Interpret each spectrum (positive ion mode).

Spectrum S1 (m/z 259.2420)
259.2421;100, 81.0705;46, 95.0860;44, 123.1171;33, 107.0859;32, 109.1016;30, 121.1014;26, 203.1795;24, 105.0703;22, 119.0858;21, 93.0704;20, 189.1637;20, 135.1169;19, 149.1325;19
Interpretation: Ion formula C19H31+; adduct and structure open. Collision energy 27.5.
Peak formulas, by exact mass: 81.0705 C6H9+; 93.0704 C7H9+; 95.0860 C7H11+; 105.0703 C8H9+; 107.0859 C8H11+; 109.1016 C8H13+; 119.0858 C9H11+; 121.1014 C9H13+; 123.1171 C9H15+; 135.1169 C10H15+; 149.1325 C11H17+; 189.1637 C14H21+ (C5H10 lost); 203.1795 C15H23+ (C4H8 lost); 259.2421 C19H31+ precursor

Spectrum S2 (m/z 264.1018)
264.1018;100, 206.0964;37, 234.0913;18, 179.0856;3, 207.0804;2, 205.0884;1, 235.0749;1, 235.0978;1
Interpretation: C17H14NO2+; most likely C17H13NO2 as [M+H]+. No structure assigned. Collision energy 27.5.
Possible structures (probability): Dehydroanonaine, c1ccc2c(c1)cc1c3c(cc4c(c32)OCO4)CCN1 as [M+H]+ (0.12); Noroliveroline, OC1c2ccccc2-c2c3c(cc4c2C1NCC4)OCO3 as [M+H-H2O]+ (0.04); not listed (0.84)
Peak formulas, by exact mass: 179.0856 C14H11+ (C3H3NO2 lost); 206.0964 C15H12N+ (C2H2O2 lost); 207.0804 C15H11O+ (C2H3NO lost); 234.0913 C16H12NO+ (CH2O lost); 264.1018 C17H14NO2+ precursor

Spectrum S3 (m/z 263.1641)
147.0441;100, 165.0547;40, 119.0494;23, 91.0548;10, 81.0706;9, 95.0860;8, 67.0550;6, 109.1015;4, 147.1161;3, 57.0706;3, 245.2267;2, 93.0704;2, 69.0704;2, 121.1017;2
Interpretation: C16H23O3+; most likely C16H22O3 as [M+H]+. No structure assigned. Collision energy 27.5.
Possible structures for C16H22O3 [M+H]+ (probability): CCCCCC(C)OC(=O)C=Cc1ccc(O)cc1 (in silico) (0.06); heptyl 3-(4-hydroxyphenyl)prop-2-enoate, CCCCCCCOC(=O)C=Cc1ccc(O)cc1 (0.04); not listed (0.90)
Peak formulas, by exact mass: 67.0550 C5H7+; 81.0706 C6H9+; 91.0548 C7H7+; 95.0860 C7H11+; 109.1015 C8H13+; 119.0494 C8H7O+; 147.0441 C9H7O2+; 165.0547 C9H9O3+ (C7H14 lost)

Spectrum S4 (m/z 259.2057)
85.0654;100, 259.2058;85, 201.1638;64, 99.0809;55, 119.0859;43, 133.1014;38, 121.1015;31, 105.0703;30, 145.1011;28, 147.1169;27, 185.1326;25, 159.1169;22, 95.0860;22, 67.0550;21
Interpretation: Ion formula C18H27O+; adduct and structure open. Collision energy 27.5.
Peak formulas, by exact mass: 67.0550 C5H7+; 85.0654 C5H9O+; 95.0860 C7H11+; 99.0809 C6H11O+; 105.0703 C8H9+; 119.0859 C9H11+; 121.1015 C9H13+; 133.1014 C10H13+; 145.1011 C11H13+; 147.1169 C11H15+; 159.1169 C12H15+; 185.1326 C14H17+ (C4H10O lost); 201.1638 C15H21+ (C3H6O lost); 259.2058 C18H27O+ precursor

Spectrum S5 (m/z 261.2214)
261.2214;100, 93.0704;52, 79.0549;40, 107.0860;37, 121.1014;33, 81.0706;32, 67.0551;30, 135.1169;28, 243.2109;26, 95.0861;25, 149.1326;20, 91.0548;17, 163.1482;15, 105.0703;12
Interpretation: Ion formula C18H29O+; adduct and structure open. Collision energy 27.5.
Peak formulas, by exact mass: 67.0551 C5H7+; 79.0549 C6H7+; 81.0706 C6H9+; 91.0548 C7H7+; 93.0704 C7H9+; 95.0861 C7H11+; 105.0703 C8H9+; 107.0860 C8H11+; 121.1014 C9H13+; 135.1169 C10H15+; 149.1326 C11H17+; 163.1482 C12H19+ (C6H10O lost); 243.2109 C18H27+ (H2O lost); 261.2214 C18H29O+ precursor

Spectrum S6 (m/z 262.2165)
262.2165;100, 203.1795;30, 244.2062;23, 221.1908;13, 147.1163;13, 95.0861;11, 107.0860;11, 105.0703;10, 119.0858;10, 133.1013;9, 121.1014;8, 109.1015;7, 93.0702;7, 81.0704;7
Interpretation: Ion formula C17H28NO+; adduct and structure open. Collision energy 27.5.
Peak formulas, by exact mass: 81.0704 C6H9+; 93.0702 C7H9+; 95.0861 C7H11+; 105.0703 C8H9+; 107.0860 C8H11+; 109.1015 C8H13+; 119.0858 C9H11+; 121.1014 C9H13+; 133.1013 C10H13+; 147.1163 C11H15+; 203.1795 C15H23+ (C2H5NO lost); 221.1908 C15H25O+ (C2H3N lost); 244.2062 C17H26N+ (H2O lost); 262.2165 C17H28NO+ precursor

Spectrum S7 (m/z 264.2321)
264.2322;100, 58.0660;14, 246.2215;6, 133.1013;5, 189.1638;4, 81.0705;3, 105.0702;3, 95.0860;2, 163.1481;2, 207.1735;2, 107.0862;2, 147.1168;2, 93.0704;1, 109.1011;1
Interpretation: Ion formula C17H30NO+; adduct and structure open. Collision energy 27.5.
Peak formulas, by exact mass: 58.0660 C3H8N+; 81.0705 C6H9+; 93.0704 C7H9+; 95.0860 C7H11+; 105.0702 C8H9+; 107.0862 C8H11+; 109.1011 C8H13+; 133.1013 C10H13+; 147.1168 C11H15+; 163.1481 C12H19+; 189.1638 C14H21+ (C3H9NO lost); 246.2215 C17H28N+ (H2O lost); 264.2322 C17H30NO+ precursor

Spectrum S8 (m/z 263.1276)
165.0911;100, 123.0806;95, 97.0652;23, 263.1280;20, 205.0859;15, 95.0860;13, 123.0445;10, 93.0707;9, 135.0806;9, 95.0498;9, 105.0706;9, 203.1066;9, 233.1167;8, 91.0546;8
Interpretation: Ion formula C15H19O4+; adduct and structure open. Collision energy 27.5.
Peak formulas, by exact mass: 91.0546 C7H7+; 93.0707 C7H9+; 95.0498 C6H7O+; 95.0860 C7H11+; 97.0652 C6H9O+; 105.0706 C8H9+; 123.0445 C7H7O2+; 123.0806 C8H11O+; 135.0806 C9H11O+; 165.0911 C10H13O2+ (C5H6O2 lost); 203.1066 C13H15O2+ (C2H4O2 lost); 205.0859 C12H13O3+ (C3H6O lost); 233.1167 C14H17O3+ (CH2O lost); 263.1280 C15H19O4+ precursor

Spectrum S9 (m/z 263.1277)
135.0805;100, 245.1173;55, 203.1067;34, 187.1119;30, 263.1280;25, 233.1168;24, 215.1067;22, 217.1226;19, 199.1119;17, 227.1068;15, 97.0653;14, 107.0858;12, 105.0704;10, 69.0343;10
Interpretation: Ion formula C15H19O4+; adduct and structure open. Collision energy 27.5.
Peak formulas, by exact mass: 69.0343 C4H5O+; 97.0653 C6H9O+; 105.0704 C8H9+; 107.0858 C8H11+; 135.0805 C9H11O+; 187.1119 C13H15O+ (C2H4O3 lost); 199.1119 C14H15O+ (CH2O2 + H2O lost); 203.1067 C13H15O2+ (C2H4O2 lost); 215.1067 C14H15O2+ (CH4O2 lost); 217.1226 C14H17O2+ (CH2O2 lost); 227.1068 C15H15O2+ (2 H2O lost); 233.1168 C14H17O3+ (CH2O lost); 245.1173 C15H17O3+ (H2O lost); 263.1280 C15H19O4+ precursor

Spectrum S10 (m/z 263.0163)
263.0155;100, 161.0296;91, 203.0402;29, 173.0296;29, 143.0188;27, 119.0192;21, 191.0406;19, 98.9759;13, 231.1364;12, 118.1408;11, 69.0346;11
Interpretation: No confident match or formula. Collision energy 27.5.

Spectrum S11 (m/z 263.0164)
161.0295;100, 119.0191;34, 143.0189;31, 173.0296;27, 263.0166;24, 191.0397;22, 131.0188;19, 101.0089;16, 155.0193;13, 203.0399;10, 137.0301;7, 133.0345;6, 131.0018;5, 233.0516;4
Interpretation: No confident match or formula. Collision energy 27.5.

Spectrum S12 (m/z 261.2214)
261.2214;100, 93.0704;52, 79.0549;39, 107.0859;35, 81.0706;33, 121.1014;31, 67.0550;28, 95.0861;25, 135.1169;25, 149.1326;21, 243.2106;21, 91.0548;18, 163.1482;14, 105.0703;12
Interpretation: Ion formula C18H29O+; adduct and structure open. Collision energy 27.5.
Peak formulas, by exact mass: 67.0550 C5H7+; 79.0549 C6H7+; 81.0706 C6H9+; 91.0548 C7H7+; 93.0704 C7H9+; 95.0861 C7H11+; 105.0703 C8H9+; 107.0859 C8H11+; 121.1014 C9H13+; 135.1169 C10H15+; 149.1326 C11H17+; 163.1482 C12H19+ (C6H10O lost); 243.2106 C18H27+ (H2O lost); 261.2214 C18H29O+ precursor

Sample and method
Study organism: Michelia maudiae
Acquired on: Q Exactive
Data set: Reference metabolome of Michelia maudiae, several tissues, redundant spectra removed
